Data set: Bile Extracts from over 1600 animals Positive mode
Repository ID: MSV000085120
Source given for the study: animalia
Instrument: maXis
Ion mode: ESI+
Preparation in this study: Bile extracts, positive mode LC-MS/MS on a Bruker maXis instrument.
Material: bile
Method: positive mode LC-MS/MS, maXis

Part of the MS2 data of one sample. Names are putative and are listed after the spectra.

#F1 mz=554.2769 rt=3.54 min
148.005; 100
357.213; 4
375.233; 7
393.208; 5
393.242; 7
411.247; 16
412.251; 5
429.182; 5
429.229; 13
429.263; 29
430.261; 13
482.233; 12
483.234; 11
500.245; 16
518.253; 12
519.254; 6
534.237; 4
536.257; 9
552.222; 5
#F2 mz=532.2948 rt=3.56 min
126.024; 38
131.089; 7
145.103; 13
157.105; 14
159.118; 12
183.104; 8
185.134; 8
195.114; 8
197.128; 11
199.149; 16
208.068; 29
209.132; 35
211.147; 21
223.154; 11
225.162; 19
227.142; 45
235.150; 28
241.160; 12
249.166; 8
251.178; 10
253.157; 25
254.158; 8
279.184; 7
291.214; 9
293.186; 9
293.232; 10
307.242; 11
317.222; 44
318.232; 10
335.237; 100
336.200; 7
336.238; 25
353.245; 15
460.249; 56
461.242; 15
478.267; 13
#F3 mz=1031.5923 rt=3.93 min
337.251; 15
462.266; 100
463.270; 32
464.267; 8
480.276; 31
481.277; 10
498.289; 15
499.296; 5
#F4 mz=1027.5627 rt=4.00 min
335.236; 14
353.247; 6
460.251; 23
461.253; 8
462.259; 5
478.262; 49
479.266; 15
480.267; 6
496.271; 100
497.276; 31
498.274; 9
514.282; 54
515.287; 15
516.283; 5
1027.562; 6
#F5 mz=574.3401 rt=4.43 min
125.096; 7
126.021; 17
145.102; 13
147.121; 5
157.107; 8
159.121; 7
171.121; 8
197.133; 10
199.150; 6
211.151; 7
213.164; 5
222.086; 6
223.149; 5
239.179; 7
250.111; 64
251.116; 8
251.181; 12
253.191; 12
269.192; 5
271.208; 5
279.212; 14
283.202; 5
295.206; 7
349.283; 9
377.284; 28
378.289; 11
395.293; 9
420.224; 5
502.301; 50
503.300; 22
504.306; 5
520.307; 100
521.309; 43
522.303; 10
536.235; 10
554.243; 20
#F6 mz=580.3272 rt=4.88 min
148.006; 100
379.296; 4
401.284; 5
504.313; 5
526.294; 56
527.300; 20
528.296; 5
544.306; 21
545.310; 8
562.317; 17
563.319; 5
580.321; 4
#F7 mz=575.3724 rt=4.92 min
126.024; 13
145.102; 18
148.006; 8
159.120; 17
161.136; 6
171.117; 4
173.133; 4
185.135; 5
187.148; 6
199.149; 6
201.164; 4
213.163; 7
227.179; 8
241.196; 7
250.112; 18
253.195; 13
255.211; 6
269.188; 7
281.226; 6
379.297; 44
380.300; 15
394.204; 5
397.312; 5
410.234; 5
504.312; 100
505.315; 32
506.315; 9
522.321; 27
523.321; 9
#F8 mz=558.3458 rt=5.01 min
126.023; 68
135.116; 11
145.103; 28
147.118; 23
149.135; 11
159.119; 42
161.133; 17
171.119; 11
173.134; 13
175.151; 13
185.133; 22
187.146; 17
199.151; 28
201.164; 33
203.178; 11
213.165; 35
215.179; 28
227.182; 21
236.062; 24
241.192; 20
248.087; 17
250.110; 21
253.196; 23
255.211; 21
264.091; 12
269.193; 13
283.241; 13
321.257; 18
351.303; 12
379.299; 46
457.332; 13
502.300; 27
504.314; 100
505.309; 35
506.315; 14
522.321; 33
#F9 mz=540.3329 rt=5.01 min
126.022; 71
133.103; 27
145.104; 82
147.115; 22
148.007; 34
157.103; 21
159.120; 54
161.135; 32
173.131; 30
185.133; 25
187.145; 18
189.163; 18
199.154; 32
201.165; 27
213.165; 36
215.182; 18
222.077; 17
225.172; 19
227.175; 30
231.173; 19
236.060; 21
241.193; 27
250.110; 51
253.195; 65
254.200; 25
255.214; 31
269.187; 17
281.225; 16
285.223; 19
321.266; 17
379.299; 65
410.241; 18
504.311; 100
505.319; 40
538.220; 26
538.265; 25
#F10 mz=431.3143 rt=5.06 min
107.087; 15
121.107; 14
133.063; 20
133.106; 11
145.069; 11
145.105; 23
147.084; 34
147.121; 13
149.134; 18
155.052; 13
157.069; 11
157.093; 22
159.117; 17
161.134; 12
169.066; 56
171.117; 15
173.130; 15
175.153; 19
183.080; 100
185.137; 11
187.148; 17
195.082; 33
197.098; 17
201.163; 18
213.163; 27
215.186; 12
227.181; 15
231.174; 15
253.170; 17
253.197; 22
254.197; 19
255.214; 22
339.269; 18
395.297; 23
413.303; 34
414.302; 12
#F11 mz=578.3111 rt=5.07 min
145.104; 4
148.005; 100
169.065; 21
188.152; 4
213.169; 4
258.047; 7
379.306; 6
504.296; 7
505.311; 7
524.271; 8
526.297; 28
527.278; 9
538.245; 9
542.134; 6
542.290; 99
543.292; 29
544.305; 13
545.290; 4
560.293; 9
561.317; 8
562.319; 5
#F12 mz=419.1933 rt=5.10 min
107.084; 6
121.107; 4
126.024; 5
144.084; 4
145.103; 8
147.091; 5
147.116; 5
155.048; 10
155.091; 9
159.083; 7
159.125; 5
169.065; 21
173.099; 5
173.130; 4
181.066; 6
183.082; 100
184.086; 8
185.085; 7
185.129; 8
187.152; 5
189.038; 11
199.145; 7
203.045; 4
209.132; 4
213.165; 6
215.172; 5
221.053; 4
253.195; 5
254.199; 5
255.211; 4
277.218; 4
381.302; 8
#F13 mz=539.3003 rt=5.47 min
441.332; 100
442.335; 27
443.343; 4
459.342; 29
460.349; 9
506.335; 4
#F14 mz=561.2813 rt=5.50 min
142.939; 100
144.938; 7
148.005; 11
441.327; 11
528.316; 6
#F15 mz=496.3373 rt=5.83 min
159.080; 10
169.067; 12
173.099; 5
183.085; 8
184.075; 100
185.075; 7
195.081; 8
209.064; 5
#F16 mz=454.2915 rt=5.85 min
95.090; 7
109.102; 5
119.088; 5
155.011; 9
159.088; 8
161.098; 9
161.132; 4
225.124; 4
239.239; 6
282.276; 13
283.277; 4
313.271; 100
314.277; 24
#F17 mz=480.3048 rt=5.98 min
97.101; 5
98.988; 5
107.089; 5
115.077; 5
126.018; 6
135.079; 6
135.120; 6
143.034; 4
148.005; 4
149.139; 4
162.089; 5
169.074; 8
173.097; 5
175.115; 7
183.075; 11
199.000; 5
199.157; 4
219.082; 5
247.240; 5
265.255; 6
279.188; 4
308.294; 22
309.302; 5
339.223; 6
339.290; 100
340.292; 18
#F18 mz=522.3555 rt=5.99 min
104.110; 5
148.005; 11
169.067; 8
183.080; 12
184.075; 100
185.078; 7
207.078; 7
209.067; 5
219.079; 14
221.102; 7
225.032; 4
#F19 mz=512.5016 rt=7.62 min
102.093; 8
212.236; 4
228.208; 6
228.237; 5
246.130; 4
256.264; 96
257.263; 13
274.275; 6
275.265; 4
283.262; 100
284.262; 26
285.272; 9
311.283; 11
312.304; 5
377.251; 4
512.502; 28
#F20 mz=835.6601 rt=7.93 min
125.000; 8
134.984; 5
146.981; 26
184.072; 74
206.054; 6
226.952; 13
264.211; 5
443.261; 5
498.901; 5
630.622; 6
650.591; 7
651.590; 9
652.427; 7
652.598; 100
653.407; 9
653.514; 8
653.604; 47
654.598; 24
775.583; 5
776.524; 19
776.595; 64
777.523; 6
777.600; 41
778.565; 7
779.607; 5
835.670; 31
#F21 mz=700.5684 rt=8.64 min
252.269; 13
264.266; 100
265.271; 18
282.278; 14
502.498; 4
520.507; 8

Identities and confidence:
F1 (554.2769): Likely formula C26H45NO8S ([M+Na]+, ion C26H45NNaO8S+). Class: Steroids and steroid derivatives. (p = 0.92).
Possible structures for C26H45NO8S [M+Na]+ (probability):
CC(CCC(=O)NCCS(=O)(=O)O)C1CCC2C3C(O)C(O)C4CC(O)CCC4(C)C3CC(O)C12C (in silico), p=8%
CC(CCC(=O)NCCS(=O)(=O)O)C1CCC2C3C(O)CC4C(O)C(O)CCC4(C)C3CC(O)C12C, p=4%
something else, p=88%
Fragment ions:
148.005 = C4H6NO3S+
483.234 = C23H40NaO7S+ (C3H5NO lost)
F2 (532.2948): Likely formula C26H45NO8S ([M+H]+, ion C26H46NO8S+). Class: Steroids and steroid derivatives. (p = 0.96).
Possible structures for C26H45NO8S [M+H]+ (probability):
CC(CCC(=O)NCCS(=O)(=O)O)C1CCC2(O)C3C(O)CC4CC(O)CC(O)C4(C)C3CCC12C, p=4%
CC(CCC(=O)NCCS(=O)(=O)O)C1CCC2C3C(O)C(O)C4CC(O)CCC4(C)C3CC(O)C12C (in silico), p=3%
CC(CCC(=O)NCCS(=O)(=O)O)C1CCC2C3C(O)CC4CC(O)CC(O)C4(C)C3CC(O)C12C (in silico), p=3%
something else, p=90%
Fragment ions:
131.089 = C7H15S+
145.103 = C8H17S+
157.105 = C9H17S+
159.118 = C9H19S+
185.134 = C11H21S+
199.149 = C15H19+
209.132 = C16H17+
211.147 = C16H19+
223.154 = C10H23O5+
225.162 = C17H21+
227.142 = C16H19O+
235.150 = C15H23S+
249.166 = C16H25S+
251.178 = C19H23+
253.157 = C18H21O+
293.232 = C15H33O5+
353.245 = C24H33O2+ (C2H13NO6S lost)
460.249 = C26H38NO4S+ (H8O4 lost)
F3 (1031.5923): Ion formula C52H91N2O14S2+; adduct and structure open.
Possible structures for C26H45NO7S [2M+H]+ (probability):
Taurocholic acid, CC(CCC(=O)NCCS(=O)(=O)O)C1CCC2C3C(O)CC4CC(O)CCC4(C)C3CC(O)C12C, p=30%
CC1CC(O)CC2CC(O)C3C(CC(O)C4(C)C(C(C)CCC(=O)NCCS(=O)(=O)O)CCC34)C12, p=3%
something else, p=67%
F4 (1027.5627): Ion formula C52H87N2O14S2+; adduct and structure open.
F5 (574.3401): Likely formula C29H51NO8S ([M+H]+, ion C29H52NO8S+).
Fragment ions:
125.096 = C8H13O+
126.021 = C2H8NO3S+
145.102 = C11H13+
147.121 = C8H19S+
159.121 = C9H19S+
171.121 = C10H19S+
197.133 = C15H17+
199.150 = C12H23S+
211.151 = C13H23S+
213.164 = C16H21+
239.179 = C18H23+
250.111 = C10H20NO4S+
283.202 = C20H27O+
395.293 = C27H39O2+ (C2H13NO6S lost)
502.301 = C29H44NO4S+ (H8O4 lost)
503.300 = C26H47O7S+ (C3H5NO lost)
520.307 = C29H46NO5S+ (3 H2O lost)
F6 (580.3272): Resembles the [M+Na]+ spectrum of (((3a,7a,14a)-3,7,14-trihydroxy-24-oxocholan-24-yl)amino)ethanesulfonic acid (CC(CCC(=O)NCCS(=O)(=O)O)C1CCC2(O)C3C(O)CC4CC(O)CCC4(C)C3CCC12C, m/z 538.2809); the precursor differs by +C3H6. 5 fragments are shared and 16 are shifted. Likely C29H51NO7S, observed as [M+Na]+. The formula is firmer than the structure.
Fragment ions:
148.006 = C4H6NO3S+
562.317 = C29H49NNaO6S+ (H2O lost)
580.321 = C29H51NNaO7S+ precursor
F7 (575.3724): Likely formula C29H51NO7S ([M+NH4]+, ion C29H55N2O7S+). Class: Steroids and steroid derivatives.
Possible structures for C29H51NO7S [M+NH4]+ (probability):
CC(CCCC(C)C1CCC2C3C(O)CC4CC(O)CCC4(C)C3CC(O)C12C)C(=O)NCCS(=O)(=O)O, p=47%
something else, p=53%
Fragment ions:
145.102 = C11H13+
148.006 = C4H6NO3S+
159.120 = C9H19S+
161.136 = C9H21S+
171.117 = C13H15+
173.133 = C13H17+
185.135 = C11H21S+
187.148 = C14H19+
201.164 = C15H21+
213.163 = C16H21+
227.179 = C17H23+
241.196 = C18H25+
250.112 = C10H20NO4S+
253.195 = C19H25+
255.211 = C19H27+
269.188 = C19H25O+
281.226 = C21H29+
504.312 = C29H46NO4S+ (H9NO3 lost)
522.321 = C29H48NO5S+ (2 H2O + NH3 lost)
F8 (558.3458): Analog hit: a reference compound | CC(CCC(O)C(C)C(=O)NCCS(=O)(=O)O)C1CCC2C3C(O)CC4CC(O)CCC4(C)C3CC(O)C12C | [M+H-H2O]+ | delta +2.0157 | +H2. (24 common, 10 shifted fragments) Ion formula C29H52NO7S+. The formula is firmer than the structure.
Fragment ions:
126.023 = C2H8NO3S+
135.116 = C10H15+
147.118 = C11H15+
159.119 = C9H19S+
161.133 = C12H17+
171.119 = C10H19S+
173.134 = C10H21S+
175.151 = C10H23S+
185.133 = C14H17+
199.151 = C12H23S+
201.164 = C15H21+
203.178 = C15H23+
215.179 = C16H23+
227.182 = C14H27S+
250.110 = C10H20NO4S+
264.091 = C10H18NO5S+
269.193 = C16H29OS+
283.241 = C21H31+
351.303 = C26H39+
504.314 = C29H46NO4S+ (3 H2O lost)
522.321 = C29H48NO5S+ (2 H2O lost)
F9 (540.3329): Ion formula C29H50NO6S+; adduct and structure open.
Possible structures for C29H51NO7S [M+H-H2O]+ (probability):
CC(CCCC(C)C1CCC2C3C(O)CC4CC(O)CCC4(C)C3CC(O)C12C)C(=O)NCCS(=O)(=O)O, p=26%
something else, p=74%
Fragment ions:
126.022 = C2H8NO3S+
133.103 = C7H17S+
145.104 = C8H17S+
147.115 = C11H15+
148.007 = C4H6NO3S+
159.120 = C9H19S+
161.135 = C9H21S+
173.131 = C13H17+
185.133 = C14H17+
189.163 = C14H21+
201.165 = C15H21+
215.182 = C13H27S+
222.077 = C11H12NO4+
231.173 = C16H23O+
236.060 = C8H14NO5S+
241.193 = C18H25+
250.110 = C10H20NO4S+
253.195 = C19H25+
255.214 = C16H31S+
269.187 = C19H25O+
281.225 = C21H29+
504.311 = C29H46NO4S+ (2 H2O lost)
F10 (431.3143): Ion formula C27H43O4+; adduct and structure open.
Fragment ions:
133.063 = C9H9O+
149.134 = C11H17+
159.117 = C12H15+
161.134 = C12H17+
169.066 = C12H9O+
171.117 = C13H15+
173.130 = C13H17+
183.080 = C13H11O+
187.148 = C14H19+
195.082 = C14H11O+
201.163 = C15H21+
213.163 = C16H21+
231.174 = C16H23O+
253.197 = C19H25+ (C8H18O4 lost)
339.269 = C24H35O+ (C3H8O3 lost)
395.297 = C27H39O2+ (2 H2O lost)
413.303 = C27H41O3+ (H2O lost)
F11 (578.3111): Likely formula C29H49NO7S ([M+Na]+, ion C29H49NNaO7S+). (p = 0.93).
Fragment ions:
145.104 = C8H17S+
148.005 = C4H6NO3S+
213.169 = C13H25S+
379.306 = C20H43O6+ (C9H6NNaOS lost)
F12 (419.1933): Level 4: C23H25F3N2O2 | [M+H]+.
Fragment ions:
107.084 = C8H11+
145.103 = C8H14FO+
147.116 = C11H15+
155.048 = C11H7O+
159.083 = C8H12FO2+
183.082 = C10H12FO2+
185.129 = C9H17N2O2+
199.145 = C10H19N2O2+
F13 (539.3003): Likely formula C27H48O7S ([M+Na]+, ion C27H48NaO7S+).
Fragment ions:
441.332 = C27H46NaO3+ (H2O4S lost)
459.342 = C27H48NaO4+ (SO3 lost)
F14 (561.2813): Unassigned.
F15 (496.3373): Ion formula C24H51NO7P+; adduct and structure open. Class: Glycerophospholipids. (p = 0.97).
Fragment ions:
159.080 = C11H11O+
184.075 = C12H10NO+
195.081 = C14H11O+
F16 (454.2915): Fragments are those of a lysophosphatidylethanolamine. Mass fits LPE 16:0, C21H44NO7P, as [M+H]+.
Fragment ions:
109.102 = C8H13+
155.011 = C3H8O5P+
161.132 = C12H17+
225.124 = C9H22O4P+
313.271 = C19H37O3+ (C2H8NO4P lost)
F17 (480.3048): Level 3: LPE 18:1 | C23H46NO7P | [M+H]+.
Fragment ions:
97.101 = C7H13+
115.077 = C6H11O2+
126.018 = C5H4NO3+
135.079 = C9H11O+
143.034 = C6H7O4+
173.097 = C12H13O+
199.000 = C4H8O7P+
247.240 = C18H31+
265.255 = C18H33O+
308.294 = C20H38NO+ (C3H9O6P lost)
339.290 = C21H39O3+ (C2H8NO4P lost)
F18 (522.3555): Ion formula C26H53NO7P+; adduct and structure open.
Fragment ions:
183.080 = C13H11O+
207.078 = C8H16O4P+
F19 (512.5016): Ion formula C32H66NO3+; adduct and structure open.
Fragment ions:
212.236 = C14H30N+
256.264 = C16H34NO+
274.275 = C16H36NO2+
283.262 = C18H35O2+
512.502 = C32H66NO3+ precursor
F20 (835.6601): Lipid SM 42:2;O2 (C47H93N2O6P, [M+Na]+); chains and positions are not fixed. (p = 0.95).
Fragment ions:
134.984 = C3H4O4P+
206.054 = C5H14NNaO4P+
776.595 = C44H84NNaO6P+ (C3H9N lost)
835.670 = C47H93N2NaO6P+ precursor
F21 (700.5684): Lipid: HexCer 18:1;O2/16:0 (C40H77NO8, [M+H]+). Double-bond positions are not determined.
Fragment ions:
252.269 = C17H34N+
264.266 = C18H34N+
282.278 = C18H36NO+
502.498 = C34H64NO+ (C6H14O7 lost)
520.507 = C34H66NO2+ (C6H12O6 lost)
